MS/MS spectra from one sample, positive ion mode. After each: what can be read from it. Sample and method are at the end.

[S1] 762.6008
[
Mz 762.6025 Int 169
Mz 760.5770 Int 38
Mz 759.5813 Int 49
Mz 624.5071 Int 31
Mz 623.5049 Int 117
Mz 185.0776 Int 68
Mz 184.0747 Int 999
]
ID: PC 34:0, C42H84NO8P, [M+H]+; phosphatidylcholine by its class-specific fragments. Only the total of carbons and double bonds is known. Elutes at 616 s.
Peak formulas, by exact mass: 184.0747 C5H15NO4P+ | 623.5049 C34H72O7P+ | 762.6025 C42H85NO8P+ precursor

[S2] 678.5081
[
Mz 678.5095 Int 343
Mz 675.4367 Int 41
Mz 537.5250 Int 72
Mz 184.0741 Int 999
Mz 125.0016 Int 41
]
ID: PC 28:0, C36H72NO8P, [M+H]+; phosphatidylcholine by its class-specific fragments. Elutes at 636 s.
Peak formulas, by exact mass: 125.0016 C2H6O4P+ | 184.0741 C5H15NO4P+ | 678.5095 C36H73NO8P+ precursor

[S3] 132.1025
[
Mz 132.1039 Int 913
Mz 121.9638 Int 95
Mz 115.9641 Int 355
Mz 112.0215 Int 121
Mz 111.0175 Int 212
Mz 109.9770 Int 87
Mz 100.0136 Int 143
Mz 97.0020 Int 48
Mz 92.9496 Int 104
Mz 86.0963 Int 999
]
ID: Ion C6H14NO2+, likely [M+H]+ of C6H13NO2; structure open. Likely class: Carboxylic acids and derivatives. Estimated probability 0.97. Elutes at 640 s.
Candidates for C6H13NO2 [M+H]+, with the chance of each: Leucine, CC(C)CC(N)C(=O)O: 0.28 | Isoleucine, CCC(C)C(N)C(=O)O: 0.09 | other: 0.63
Peak formulas, by exact mass: 86.0963 C5H12N+ (loss of CH2O2) | 132.1039 C6H14NO2+ precursor

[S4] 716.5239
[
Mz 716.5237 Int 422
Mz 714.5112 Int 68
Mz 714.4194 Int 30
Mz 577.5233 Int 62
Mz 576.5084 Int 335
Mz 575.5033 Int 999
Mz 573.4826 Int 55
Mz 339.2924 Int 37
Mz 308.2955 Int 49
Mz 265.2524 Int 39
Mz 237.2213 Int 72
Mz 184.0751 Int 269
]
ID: The ion is C39H75NO8P+. Likely class: Glycerophospholipids. Estimated probability 1.00. Elutes at 675 s.
Peak formulas, by exact mass: 237.2213 C16H29O+ | 308.2955 C20H38NO+ | 577.5233 C37H69O4+ | 716.5237 C39H75NO8P+ precursor

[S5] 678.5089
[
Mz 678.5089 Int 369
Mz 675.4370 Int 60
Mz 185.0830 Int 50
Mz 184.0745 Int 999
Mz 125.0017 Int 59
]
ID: Fragments are those of a phosphatidylcholine. Mass fits PC 28:0, C36H72NO8P, as [M+H]+. Elutes at 638 s.
Peak formulas, by exact mass: 125.0017 C2H6O4P+ | 184.0745 C5H15NO4P+ | 185.0830 C9H13O4+ | 678.5089 C36H73NO8P+ precursor

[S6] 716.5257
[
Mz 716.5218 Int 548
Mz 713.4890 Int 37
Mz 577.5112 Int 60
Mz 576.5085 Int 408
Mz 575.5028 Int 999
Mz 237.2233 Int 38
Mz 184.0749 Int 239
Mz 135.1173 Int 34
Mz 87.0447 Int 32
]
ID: The ion is C39H75NO8P+. Likely class: Glycerophospholipids. Estimated probability 1.00. Elutes at 676 s.
Peak formulas, by exact mass: 184.0749 C5H15NO4P+ | 716.5218 C39H75NO8P+ precursor

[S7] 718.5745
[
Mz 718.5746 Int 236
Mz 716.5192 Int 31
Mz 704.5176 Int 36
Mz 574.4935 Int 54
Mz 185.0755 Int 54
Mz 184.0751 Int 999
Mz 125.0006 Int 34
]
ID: Lipid: PC O-32:1 (C40H80NO7P, [M+H]+). Elutes at 621 s.

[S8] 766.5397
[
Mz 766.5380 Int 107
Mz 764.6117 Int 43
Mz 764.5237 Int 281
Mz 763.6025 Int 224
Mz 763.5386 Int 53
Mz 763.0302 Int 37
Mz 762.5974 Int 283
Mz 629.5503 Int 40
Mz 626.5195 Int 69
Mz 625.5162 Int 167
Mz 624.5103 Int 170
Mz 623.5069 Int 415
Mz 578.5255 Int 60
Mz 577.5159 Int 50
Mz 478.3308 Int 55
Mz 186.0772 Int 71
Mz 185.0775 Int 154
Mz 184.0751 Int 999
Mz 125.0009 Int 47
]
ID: Level 4: C43H77NO8P+. Elutes at 659 s.
Peak formulas, by exact mass: 125.0009 C2H6O4P+ | 478.3308 C24H49NO6P+ | 766.5380 C43H77NO8P+ precursor

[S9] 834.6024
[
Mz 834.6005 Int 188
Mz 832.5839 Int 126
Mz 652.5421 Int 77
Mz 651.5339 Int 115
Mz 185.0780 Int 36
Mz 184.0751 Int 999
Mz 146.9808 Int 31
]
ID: [M+H]+ of PC 40:6, C48H84NO8P. Estimated probability 0.94. Elutes at 656 s.
Peak formulas, by exact mass: 652.5421 C39H75NO4P+ | 834.6005 C48H85NO8P+ precursor

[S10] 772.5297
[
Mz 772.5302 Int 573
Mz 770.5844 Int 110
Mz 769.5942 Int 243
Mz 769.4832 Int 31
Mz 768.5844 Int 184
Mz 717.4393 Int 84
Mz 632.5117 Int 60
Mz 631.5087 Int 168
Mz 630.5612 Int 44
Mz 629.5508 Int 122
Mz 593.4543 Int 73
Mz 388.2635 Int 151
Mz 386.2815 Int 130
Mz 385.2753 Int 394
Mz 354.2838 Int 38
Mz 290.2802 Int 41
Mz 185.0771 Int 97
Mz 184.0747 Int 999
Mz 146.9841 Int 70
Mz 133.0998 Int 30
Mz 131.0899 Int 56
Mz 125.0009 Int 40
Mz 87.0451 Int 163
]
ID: The ion is C45H75NO7P+. Likely class: Glycerophospholipids. Estimated probability 0.93. Elutes at 627 s.
Peak formulas, by exact mass: 87.0451 C4H7O2+ | 125.0009 C2H6O4P+ | 146.9841 C4H4O4P+ | 184.0747 C5H15NO4P+ | 630.5612 C44H72NO+ | 772.5302 C45H75NO7P+ precursor

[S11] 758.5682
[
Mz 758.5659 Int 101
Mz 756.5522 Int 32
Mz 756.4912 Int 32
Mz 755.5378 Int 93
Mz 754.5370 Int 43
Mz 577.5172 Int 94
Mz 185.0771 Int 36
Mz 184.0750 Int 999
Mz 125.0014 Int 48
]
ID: Level 3: PC 34:2 | C42H80NO8P | [M+H]+. Sum composition; the individual chains are not resolved. Elutes at 637 s.
Peak formulas, by exact mass: 125.0014 C2H6O4P+ | 184.0750 C5H15NO4P+ | 758.5659 C42H81NO8P+ precursor

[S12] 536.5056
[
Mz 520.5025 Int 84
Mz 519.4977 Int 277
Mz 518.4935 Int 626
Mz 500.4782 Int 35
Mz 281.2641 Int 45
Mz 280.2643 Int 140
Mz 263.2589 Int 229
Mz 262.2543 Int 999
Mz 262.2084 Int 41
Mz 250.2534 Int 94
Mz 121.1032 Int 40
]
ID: Ion C34H66NO3+, likely [M+H]+ of C34H65NO3; structure open. Likely class: Sphingolipids. Estimated probability 0.99. Elutes at 676 s.
Peak formulas, by exact mass: 250.2534 C17H32N+ | 262.2543 C18H32N+ | 280.2643 C18H34NO+ | 518.4935 C34H64NO2+ (loss of H2O)

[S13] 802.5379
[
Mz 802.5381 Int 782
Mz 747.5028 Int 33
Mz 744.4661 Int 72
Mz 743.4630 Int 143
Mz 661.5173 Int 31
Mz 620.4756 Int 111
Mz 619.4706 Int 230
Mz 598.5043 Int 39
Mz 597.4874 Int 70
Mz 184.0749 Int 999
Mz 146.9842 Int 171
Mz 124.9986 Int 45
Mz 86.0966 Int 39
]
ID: The ion is C44H78NNaO8P+. Likely class: Glycerophospholipids. Estimated probability 0.94. Elutes at 631 s.
Peak formulas, by exact mass: 743.4630 C41H69NaO8P+ (loss of C3H9N) | 744.4661 C40H68NNaO8P+ (loss of C4H10)

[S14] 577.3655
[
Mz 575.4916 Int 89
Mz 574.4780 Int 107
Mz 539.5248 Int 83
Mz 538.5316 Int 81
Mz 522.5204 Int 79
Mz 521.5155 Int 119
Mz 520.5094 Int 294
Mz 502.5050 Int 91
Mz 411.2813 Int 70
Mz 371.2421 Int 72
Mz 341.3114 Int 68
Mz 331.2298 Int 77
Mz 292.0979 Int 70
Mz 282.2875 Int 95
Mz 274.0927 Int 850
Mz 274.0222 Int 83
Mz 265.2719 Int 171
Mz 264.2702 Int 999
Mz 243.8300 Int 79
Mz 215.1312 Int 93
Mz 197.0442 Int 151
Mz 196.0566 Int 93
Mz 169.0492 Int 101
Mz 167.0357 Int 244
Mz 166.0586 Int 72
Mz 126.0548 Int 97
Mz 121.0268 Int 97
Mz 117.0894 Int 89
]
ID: No annotation. Elutes at 641 s.

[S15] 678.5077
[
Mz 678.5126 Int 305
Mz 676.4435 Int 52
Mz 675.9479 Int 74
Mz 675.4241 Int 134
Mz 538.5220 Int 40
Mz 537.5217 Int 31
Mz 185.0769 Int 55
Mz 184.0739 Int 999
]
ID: phosphatidylcholine; PC 28:0; C36H72NO8P; [M+H]+. Elutes at 640 s.
Peak formulas, by exact mass: 184.0739 C5H15NO4P+ | 678.5126 C36H73NO8P+ precursor

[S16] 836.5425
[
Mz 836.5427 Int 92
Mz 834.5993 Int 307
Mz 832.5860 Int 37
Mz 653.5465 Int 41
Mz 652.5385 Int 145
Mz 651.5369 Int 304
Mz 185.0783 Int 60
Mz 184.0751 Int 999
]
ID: [M+H]+ of PS 40:6, C46H78NO10P (rule-based lipid annotation). Elutes at 629 s.

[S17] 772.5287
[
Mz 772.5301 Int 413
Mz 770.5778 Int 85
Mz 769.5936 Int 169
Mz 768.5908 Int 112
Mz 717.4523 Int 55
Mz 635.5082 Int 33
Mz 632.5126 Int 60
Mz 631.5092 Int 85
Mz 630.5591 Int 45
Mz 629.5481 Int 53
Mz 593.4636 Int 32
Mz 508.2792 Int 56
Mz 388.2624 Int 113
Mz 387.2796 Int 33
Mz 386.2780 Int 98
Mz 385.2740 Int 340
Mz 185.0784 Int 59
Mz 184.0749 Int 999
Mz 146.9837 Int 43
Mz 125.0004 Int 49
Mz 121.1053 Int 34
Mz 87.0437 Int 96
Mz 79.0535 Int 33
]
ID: The ion is C45H75NO7P+. Likely class: Glycerophospholipids. Estimated probability 0.93. Elutes at 626 s.
Peak formulas, by exact mass: 87.0437 C4H7O2+ | 125.0004 C2H6O4P+ | 146.9837 C4H4O4P+ | 184.0749 C5H15NO4P+ | 630.5591 C44H72NO+ | 772.5301 C45H75NO7P+ precursor

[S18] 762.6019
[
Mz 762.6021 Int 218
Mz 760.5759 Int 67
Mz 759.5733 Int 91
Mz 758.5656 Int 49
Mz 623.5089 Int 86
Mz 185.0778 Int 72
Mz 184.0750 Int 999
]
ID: Lipid: PC 34:0 (C42H84NO8P, [M+H]+). Elutes at 615 s.
Peak formulas, by exact mass: 184.0750 C5H15NO4P+ | 623.5089 C34H72O7P+ | 762.6021 C42H85NO8P+ precursor

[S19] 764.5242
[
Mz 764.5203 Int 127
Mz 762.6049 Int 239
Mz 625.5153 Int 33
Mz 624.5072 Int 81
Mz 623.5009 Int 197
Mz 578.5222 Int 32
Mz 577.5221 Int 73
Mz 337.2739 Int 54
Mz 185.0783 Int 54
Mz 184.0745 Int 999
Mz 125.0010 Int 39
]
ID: The ion is C43H75NO8P+. Likely class: Glycerophospholipids. Estimated probability 0.99. Elutes at 620 s.
Peak formulas, by exact mass: 184.0745 C5H15NO4P+ | 337.2739 C21H37O3+ | 577.5221 C37H69O4+ | 764.5203 C43H75NO8P+ precursor

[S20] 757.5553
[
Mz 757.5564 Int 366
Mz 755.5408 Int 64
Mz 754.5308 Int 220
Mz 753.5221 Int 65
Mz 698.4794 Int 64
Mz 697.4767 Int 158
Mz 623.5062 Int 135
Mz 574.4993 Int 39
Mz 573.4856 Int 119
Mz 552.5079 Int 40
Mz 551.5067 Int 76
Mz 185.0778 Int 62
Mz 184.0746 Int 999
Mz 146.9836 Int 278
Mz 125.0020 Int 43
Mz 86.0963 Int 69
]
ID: Not annotated. Elutes at 649 s.

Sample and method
Sample origin: Mus musculus
MS platform: maXis
Sample: material: fetal brain; treatment: poly I:C, Streptococcus
Data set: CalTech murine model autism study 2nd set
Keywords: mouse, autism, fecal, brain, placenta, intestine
